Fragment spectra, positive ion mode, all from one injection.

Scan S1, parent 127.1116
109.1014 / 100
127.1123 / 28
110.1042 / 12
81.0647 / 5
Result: The ion is C8H15O+. Estimated probability 1.00. RT = 134 s

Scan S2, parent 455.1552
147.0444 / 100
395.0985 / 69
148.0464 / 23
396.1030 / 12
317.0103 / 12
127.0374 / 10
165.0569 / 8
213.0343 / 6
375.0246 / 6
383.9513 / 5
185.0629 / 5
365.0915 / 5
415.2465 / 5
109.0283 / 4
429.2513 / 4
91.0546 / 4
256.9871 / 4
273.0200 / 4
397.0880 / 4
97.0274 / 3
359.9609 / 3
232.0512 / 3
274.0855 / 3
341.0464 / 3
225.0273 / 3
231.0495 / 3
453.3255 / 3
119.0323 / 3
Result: Likely formula C21H26O11 ([M+H]+, ion C21H27O11+). Class: Cinnamic acids and derivatives. Estimated probability 0.94. RT = 179 s

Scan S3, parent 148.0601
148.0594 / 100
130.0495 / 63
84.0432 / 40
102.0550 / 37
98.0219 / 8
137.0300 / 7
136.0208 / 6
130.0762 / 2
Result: C5H9NO4, seen as [M+H]+; assigned to glutamic acid, NC(CCC(=O)O)C(=O)O. Class: Carboxylic acids and derivatives. Estimated probability 0.90. RT = 16 s.
Possible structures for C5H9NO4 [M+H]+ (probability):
  glutamic acid, NC(CCC(=O)O)C(=O)O 0.90
  other 0.10

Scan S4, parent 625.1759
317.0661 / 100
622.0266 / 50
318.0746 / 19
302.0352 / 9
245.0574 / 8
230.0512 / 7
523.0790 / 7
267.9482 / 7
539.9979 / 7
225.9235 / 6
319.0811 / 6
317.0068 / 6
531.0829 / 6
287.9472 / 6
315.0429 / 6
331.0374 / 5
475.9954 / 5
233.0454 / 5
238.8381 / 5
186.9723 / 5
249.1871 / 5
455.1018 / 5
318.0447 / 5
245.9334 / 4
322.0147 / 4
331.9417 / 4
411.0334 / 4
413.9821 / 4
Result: The ion is C28H33O16+. Class: Flavonoids. Estimated probability 1.00. RT = 160 s

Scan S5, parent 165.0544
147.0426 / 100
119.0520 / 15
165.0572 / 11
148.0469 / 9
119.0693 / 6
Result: The ion is C9H9O3+. Estimated probability 1.00. RT = 175 s

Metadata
Organism or sample type: Citrus medica
Acquired on: maXis 4G
Study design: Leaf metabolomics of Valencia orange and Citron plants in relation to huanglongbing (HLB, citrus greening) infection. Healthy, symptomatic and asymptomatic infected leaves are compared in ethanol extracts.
Strain: Citron
Extract: ethanol
Material: leaf
Project: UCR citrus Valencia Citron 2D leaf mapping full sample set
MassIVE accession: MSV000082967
